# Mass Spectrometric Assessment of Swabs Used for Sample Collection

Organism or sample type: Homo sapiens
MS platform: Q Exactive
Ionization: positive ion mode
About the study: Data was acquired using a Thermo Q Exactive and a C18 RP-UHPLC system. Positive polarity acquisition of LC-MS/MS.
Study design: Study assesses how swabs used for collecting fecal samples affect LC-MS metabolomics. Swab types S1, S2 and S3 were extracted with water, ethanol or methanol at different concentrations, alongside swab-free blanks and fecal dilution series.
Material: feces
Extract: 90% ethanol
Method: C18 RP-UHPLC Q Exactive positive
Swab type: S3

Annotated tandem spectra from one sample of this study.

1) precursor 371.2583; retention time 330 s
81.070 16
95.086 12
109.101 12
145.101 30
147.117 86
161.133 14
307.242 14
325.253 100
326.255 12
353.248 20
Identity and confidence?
Composition C24H35O3+; not identified further. Class: Steroids and steroid derivatives. Estimated probability 1.00.
Annotated peaks: 81.070 C6H9+; 95.086 C7H11+; 109.101 C8H13+; 145.101 C11H13+; 147.117 C11H15+; 161.133 C12H17+; 307.242 C23H31+ (loss of CH2O2 + H2O); 325.253 C23H33O+ (loss of CH2O2); 353.248 C24H33O2+ (loss of H2O)

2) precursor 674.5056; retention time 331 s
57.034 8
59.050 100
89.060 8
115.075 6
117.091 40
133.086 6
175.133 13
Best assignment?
C33H68O12, seen as [M+NH4]+; assigned to PPG (11), CC(O)COC(C)COC(C)COC(C)COC(C)COC(C)COC(C)COC(C)COC(C)COC(C)COC(C)CO. Estimated probability 0.93.
Structure candidates for C33H68O12 [M+NH4]+, most likely first: PPG (11), CC(O)COC(C)COC(C)COC(C)COC(C)COC(C)COC(C)COC(C)COC(C)COC(C)COC(C)CO (93%); none of these (7%)
Annotated peaks: 57.034 C3H5O+; 59.050 C3H7O+; 89.060 C4H9O2+; 115.075 C6H11O2+; 117.091 C6H13O2+; 133.086 C6H13O3+; 175.133 C9H19O3+

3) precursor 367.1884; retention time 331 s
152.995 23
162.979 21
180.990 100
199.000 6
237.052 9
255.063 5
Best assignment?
C16H32O7P+; most likely C16H31O7P as [M+H]+. No structure assigned. Class: Organic phosphonic acids and derivatives. Estimated probability 0.94.
Structure candidates for C16H31O7P [M+H]+, most likely first: CCCCOC(=O)CC(C(=O)O)P(=O)(OCCCC)OCCCC (in silico) (7%); CCCCOC(=O)CC(C(=O)OCCCC)P(=O)(OCC)OCC (in silico) (5%); none of these (88%)
Annotated peaks: 152.995 C3H6O5P+; 162.979 C4H4O5P+; 180.990 C4H6O6P+ (loss of C12H26O); 199.000 C4H8O7P+ (loss of C12H24); 237.052 C8H14O6P+ (loss of C8H18O); 255.063 C8H16O7P+ (loss of C8H16)

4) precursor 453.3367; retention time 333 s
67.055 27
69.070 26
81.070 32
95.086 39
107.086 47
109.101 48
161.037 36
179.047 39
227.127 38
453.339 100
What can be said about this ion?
Composition C30H45O3+; not identified further. Estimated probability 0.97.
Annotated peaks: 67.055 C5H7+; 69.070 C5H9+; 81.070 C6H9+; 95.086 C7H11+; 107.086 C8H11+; 109.101 C8H13+; 453.339 C30H45O3+ precursor

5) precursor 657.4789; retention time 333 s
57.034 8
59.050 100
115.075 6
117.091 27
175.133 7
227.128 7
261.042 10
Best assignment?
C33H68O12, seen as [M+H]+; assigned to PPG (11), CC(O)COC(C)COC(C)COC(C)COC(C)COC(C)COC(C)COC(C)COC(C)COC(C)COC(C)CO. Class: Organooxygen compounds. Estimated probability 0.91.
Structure candidates for C33H68O12 [M+H]+, most likely first: PPG (11), CC(O)COC(C)COC(C)COC(C)COC(C)COC(C)COC(C)COC(C)COC(C)COC(C)COC(C)CO (91%); none of these (9%)
Annotated peaks: 57.034 C3H5O+; 59.050 C3H7O+; 115.075 C6H11O2+; 117.091 C6H13O2+; 175.133 C9H19O3+; 227.128 C12H19O4+
